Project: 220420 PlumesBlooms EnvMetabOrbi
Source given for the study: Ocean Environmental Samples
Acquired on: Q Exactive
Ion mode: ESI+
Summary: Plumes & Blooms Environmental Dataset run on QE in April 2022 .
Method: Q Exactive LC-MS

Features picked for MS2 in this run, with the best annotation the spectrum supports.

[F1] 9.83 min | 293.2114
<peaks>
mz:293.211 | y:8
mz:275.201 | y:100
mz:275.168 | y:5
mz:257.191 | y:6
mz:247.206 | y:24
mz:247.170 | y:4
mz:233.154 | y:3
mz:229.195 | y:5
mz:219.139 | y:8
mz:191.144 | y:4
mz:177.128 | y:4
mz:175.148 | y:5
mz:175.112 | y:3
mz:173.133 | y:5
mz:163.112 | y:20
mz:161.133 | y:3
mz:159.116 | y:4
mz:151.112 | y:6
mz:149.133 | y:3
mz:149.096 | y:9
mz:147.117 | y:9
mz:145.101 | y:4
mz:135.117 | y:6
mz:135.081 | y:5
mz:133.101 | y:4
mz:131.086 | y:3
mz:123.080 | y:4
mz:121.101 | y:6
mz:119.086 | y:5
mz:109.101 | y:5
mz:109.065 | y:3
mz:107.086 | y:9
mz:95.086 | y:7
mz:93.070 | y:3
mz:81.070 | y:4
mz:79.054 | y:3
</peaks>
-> The ion is C18H29O3+. (p = 1.00).
Peaks:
m/z 95.086 C7H11+ (C11H18O3 lost)
m/z 107.086 C8H11+ (C10H18O3 lost)
m/z 109.101 C8H13+ (C10H16O3 lost)
m/z 119.086 C9H11+ (C9H18O3 lost)
m/z 121.101 C9H13+ (C9H16O3 lost)
m/z 135.081 C9H11O+ (C9H18O2 lost)
m/z 135.117 C10H15+ (C8H14O3 lost)
m/z 145.101 C11H13+ (C7H16O3 lost)
m/z 147.117 C11H15+ (C7H14O3 lost)
m/z 149.096 C10H13O+ (C8H16O2 lost)
m/z 151.112 C10H15O+ (C8H14O2 lost)
m/z 159.116 C12H15+ (C6H14O3 lost)
m/z 163.112 C11H15O+ (C7H14O2 lost)
m/z 173.133 C13H17+ (C5H12O3 lost)
m/z 175.148 C13H19+ (C5H10O3 lost)
m/z 177.128 C12H17O+ (C6H12O2 lost)
m/z 219.139 C14H19O2+ (C4H10O lost)
m/z 229.195 C17H25+ (CH2O2 + H2O lost)
m/z 247.206 C17H27O+ (CH2O2 lost)
m/z 275.201 C18H27O2+ (H2O lost)
m/z 293.211 precursor

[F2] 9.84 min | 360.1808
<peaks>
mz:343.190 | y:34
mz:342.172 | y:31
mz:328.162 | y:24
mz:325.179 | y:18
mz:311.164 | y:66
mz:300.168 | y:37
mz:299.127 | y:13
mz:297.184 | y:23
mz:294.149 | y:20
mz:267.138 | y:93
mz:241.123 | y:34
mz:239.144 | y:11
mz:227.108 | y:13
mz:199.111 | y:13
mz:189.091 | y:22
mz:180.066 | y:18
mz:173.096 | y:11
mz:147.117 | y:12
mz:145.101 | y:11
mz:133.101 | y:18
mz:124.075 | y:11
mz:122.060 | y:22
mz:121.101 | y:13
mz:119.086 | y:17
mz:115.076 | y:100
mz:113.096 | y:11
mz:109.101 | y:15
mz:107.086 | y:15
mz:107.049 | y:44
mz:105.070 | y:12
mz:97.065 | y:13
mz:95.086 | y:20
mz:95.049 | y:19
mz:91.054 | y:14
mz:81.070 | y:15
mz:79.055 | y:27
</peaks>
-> The ion is C20H26NO5+. (p = 0.95).
Peaks:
m/z 79.055 C6H7+
m/z 81.070 C6H9+
m/z 91.054 C7H7+
m/z 95.049 C6H7O+
m/z 95.086 C7H11+
m/z 97.065 C6H9O+
m/z 105.070 C8H9+
m/z 107.049 C7H7O+
m/z 107.086 C8H11+
m/z 109.101 C8H13+
m/z 113.096 C7H13O+
m/z 115.076 C6H11O2+
m/z 119.086 C9H11+
m/z 121.101 C9H13+
m/z 122.060 C7H8NO+
m/z 124.075 C7H10NO+
m/z 133.101 C10H13+
m/z 145.101 C11H13+
m/z 147.117 C11H15+
m/z 173.096 C12H13O+ (C8H13NO4 lost)
m/z 180.066 C9H10NO3+ (C11H16O2 lost)
m/z 189.091 C12H13O2+ (C8H13NO3 lost)
m/z 199.111 C14H15O+ (C6H11NO4 lost)
m/z 227.108 C15H15O2+ (C5H11NO3 lost)
m/z 239.144 C17H19O+ (C3H7NO4 lost)
m/z 241.123 C16H17O2+ (C4H9NO3 lost)
m/z 267.138 C18H19O2+ (C2H7NO3 lost)
m/z 294.149 C19H20NO2+ (CH6O3 lost)

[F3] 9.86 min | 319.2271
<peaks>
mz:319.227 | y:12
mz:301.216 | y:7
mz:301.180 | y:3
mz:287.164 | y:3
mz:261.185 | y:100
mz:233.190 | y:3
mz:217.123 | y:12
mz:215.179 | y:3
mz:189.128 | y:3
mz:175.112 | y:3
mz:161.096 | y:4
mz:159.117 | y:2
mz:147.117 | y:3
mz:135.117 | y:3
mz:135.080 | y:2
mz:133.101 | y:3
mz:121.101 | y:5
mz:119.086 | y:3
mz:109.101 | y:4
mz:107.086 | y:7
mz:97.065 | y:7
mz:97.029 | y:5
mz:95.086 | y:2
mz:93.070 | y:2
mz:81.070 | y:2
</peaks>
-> The ion is C20H31O3+. (p = 1.00).
Peaks:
m/z 97.029 C5H5O2+
m/z 97.065 C6H9O+
m/z 107.086 C8H11+
m/z 121.101 C9H13+ (C11H18O3 lost)
m/z 161.096 C11H13O+ (C9H18O2 lost)
m/z 217.123 C14H17O2+ (C6H14O lost)
m/z 261.185 C17H25O2+ (C3H6O lost)
m/z 301.216 C20H29O2+ (H2O lost)
m/z 319.227 precursor

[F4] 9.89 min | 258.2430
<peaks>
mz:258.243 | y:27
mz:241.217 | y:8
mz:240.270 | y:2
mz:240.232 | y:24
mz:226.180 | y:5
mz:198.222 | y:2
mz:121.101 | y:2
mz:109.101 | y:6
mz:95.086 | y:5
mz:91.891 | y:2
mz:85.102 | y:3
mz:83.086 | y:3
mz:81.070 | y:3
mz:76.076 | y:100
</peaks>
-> Level 2: Lauric isopropanolamide | C15H31NO2 | [M+H]+ | CCCCCCCCCCCC(=O)NCC(C)O Chain, branch and double-bond positions are not determined.
Peaks:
m/z 76.076 C3H10NO+ (C12H22O lost)
m/z 81.070 C6H9+ (C9H23NO2 lost)
m/z 83.086 C6H11+ (C9H21NO2 lost)
m/z 85.102 C6H13+ (C9H19NO2 lost)
m/z 95.086 C7H11+ (C8H21NO2 lost)
m/z 109.101 C8H13+ (C7H19NO2 lost)
m/z 240.232 C15H30NO+ (H2O lost)
m/z 241.217 C15H29O2+ (NH3 lost)
m/z 258.243 precursor

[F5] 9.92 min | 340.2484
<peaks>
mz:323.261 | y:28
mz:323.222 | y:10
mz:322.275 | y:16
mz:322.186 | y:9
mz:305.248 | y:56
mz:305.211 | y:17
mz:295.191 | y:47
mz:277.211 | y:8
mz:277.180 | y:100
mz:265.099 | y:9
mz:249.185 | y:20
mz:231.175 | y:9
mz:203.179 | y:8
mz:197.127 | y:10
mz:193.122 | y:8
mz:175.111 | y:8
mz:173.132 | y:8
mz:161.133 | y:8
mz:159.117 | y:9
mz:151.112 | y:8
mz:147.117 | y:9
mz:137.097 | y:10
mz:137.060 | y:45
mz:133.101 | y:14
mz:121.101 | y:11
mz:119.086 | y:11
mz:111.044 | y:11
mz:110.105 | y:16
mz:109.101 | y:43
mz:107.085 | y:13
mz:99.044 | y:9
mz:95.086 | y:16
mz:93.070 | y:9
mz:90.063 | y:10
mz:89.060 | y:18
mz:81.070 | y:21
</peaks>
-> The ion is C19H34NO4+. (p = 1.00).
Peaks:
m/z 81.070 C6H9+
m/z 93.070 C7H9+
m/z 95.086 C7H11+
m/z 99.044 C5H7O2+
m/z 107.085 C8H11+
m/z 109.101 C8H13+
m/z 111.044 C6H7O2+
m/z 119.086 C9H11+
m/z 121.101 C9H13+
m/z 133.101 C10H13+
m/z 137.060 C8H9O2+
m/z 137.097 C9H13O+
m/z 147.117 C11H15+ (C8H19NO4 lost)
m/z 151.112 C10H15O+ (C9H19NO3 lost)
m/z 159.117 C12H15+ (C7H19NO4 lost)
m/z 161.133 C12H17+ (C7H17NO4 lost)
m/z 173.132 C13H17+ (C6H17NO4 lost)
m/z 175.111 C12H15O+ (C7H19NO3 lost)
m/z 193.122 C12H17O2+ (C7H17NO2 lost)
m/z 203.179 C15H23+ (C4H11NO4 lost)
m/z 231.175 C16H23O+ (C3H11NO3 lost)
m/z 249.185 C16H25O2+ (C3H9NO2 lost)
m/z 277.180 C17H25O3+ (C2H9NO lost)
m/z 295.191 C17H27O4+ (C2H7N lost)
m/z 305.211 C19H29O3+ (H2O + NH3 lost)
m/z 323.222 C19H31O4+ (NH3 lost)

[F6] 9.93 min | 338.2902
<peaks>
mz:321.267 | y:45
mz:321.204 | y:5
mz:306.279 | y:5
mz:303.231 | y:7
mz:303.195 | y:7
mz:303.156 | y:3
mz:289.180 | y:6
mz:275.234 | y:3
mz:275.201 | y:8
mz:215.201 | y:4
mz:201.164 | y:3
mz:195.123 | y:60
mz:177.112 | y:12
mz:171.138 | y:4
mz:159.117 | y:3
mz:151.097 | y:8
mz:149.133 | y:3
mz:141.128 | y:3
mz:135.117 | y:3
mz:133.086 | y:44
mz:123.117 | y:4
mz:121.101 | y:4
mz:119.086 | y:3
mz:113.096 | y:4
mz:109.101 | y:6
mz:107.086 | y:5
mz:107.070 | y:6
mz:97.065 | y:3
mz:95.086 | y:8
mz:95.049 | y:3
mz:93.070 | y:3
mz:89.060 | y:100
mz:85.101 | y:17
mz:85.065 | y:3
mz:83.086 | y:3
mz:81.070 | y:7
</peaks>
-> Ion C17H40NO5+, likely [M+NH4]+ of C17H36O5; structure open. Likely class: Organooxygen compounds. (p = 0.96).
Peaks:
m/z 81.070 C6H9+
m/z 85.101 C6H13+
m/z 95.086 C7H11+
m/z 107.070 C4H11O3+
m/z 107.086 C8H11+
m/z 109.101 C8H13+
m/z 121.101 C9H13+
m/z 151.097 C6H15O4+ (C11H25NO lost)
m/z 171.138 C10H19O2+ (C7H21NO3 lost)
m/z 195.123 C8H19O5+ (C9H21N lost)
Structure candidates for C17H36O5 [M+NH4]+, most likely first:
2-[2-[2-(2-nonoxyethoxy)ethoxy]ethoxy]ethanol, CCCCCCCCCOCCOCCOCCOCCO: 0.34
2-[2-[2-[2-(7-methyloctoxy)ethoxy]ethoxy]ethoxy]ethanol, CC(C)CCCCCCOCCOCCOCCOCCO: 0.06
something else: 0.60

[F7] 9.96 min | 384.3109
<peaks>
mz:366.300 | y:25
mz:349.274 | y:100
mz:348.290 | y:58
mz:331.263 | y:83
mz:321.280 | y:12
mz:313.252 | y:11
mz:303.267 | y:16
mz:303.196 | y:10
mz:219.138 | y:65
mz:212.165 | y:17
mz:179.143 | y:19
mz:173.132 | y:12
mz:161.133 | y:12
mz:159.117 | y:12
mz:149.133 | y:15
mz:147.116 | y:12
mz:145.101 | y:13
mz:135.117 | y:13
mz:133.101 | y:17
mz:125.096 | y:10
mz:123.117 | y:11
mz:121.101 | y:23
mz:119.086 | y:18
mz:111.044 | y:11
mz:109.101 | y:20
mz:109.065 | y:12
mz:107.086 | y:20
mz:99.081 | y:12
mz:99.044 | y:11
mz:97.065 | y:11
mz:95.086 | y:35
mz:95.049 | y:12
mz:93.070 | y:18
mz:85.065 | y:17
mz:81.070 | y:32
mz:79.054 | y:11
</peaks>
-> The ion is C22H42NO4+. (p = 0.99).
Peaks:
m/z 79.054 C6H7+
m/z 81.070 C6H9+
m/z 85.065 C5H9O+
m/z 93.070 C7H9+
m/z 95.049 C6H7O+
m/z 95.086 C7H11+
m/z 97.065 C6H9O+
m/z 99.044 C5H7O2+
m/z 99.081 C6H11O+
m/z 107.086 C8H11+
m/z 109.065 C7H9O+
m/z 109.101 C8H13+
m/z 111.044 C6H7O2+
m/z 119.086 C9H11+
m/z 121.101 C9H13+
m/z 123.117 C9H15+
m/z 125.096 C8H13O+
m/z 133.101 C10H13+
m/z 135.117 C10H15+
m/z 145.101 C11H13+
m/z 147.116 C11H15+
m/z 149.133 C11H17+
m/z 159.117 C12H15+
m/z 161.133 C12H17+
m/z 173.132 C13H17+
m/z 179.143 C12H19O+
m/z 212.165 C12H22NO2+ (C10H20O2 lost)
m/z 313.252 C22H33O+ (H9NO3 lost)
m/z 321.280 C21H37O2+ (CH5NO2 lost)
m/z 331.263 C22H35O2+ (2 H2O + NH3 lost)
m/z 348.290 C22H38NO2+ (2 H2O lost)
m/z 349.274 C22H37O3+ (H2O + NH3 lost)
m/z 366.300 C22H40NO3+ (H2O lost)

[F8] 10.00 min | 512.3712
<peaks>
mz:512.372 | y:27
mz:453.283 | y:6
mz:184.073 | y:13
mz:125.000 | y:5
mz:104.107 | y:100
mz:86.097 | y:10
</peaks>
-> Ion C25H55NO7P+, likely [M+H]+ of C25H54NO7P; structure open. (p = 0.95).
Peaks:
m/z 86.097 C5H12N+
m/z 104.107 C5H14NO+
m/z 125.000 C2H6O4P+
m/z 184.073 C5H15NO4P+
m/z 512.372 precursor
Structure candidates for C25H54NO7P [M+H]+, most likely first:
1-O-(2-methoxyhexadecyl)-glycerol-3-phosphocholine, CCCCCCCCCCCCCCC(COCC(O)COP(=O)([O-])OCC[N+](C)(C)C)OC: 0.47
something else: 0.53
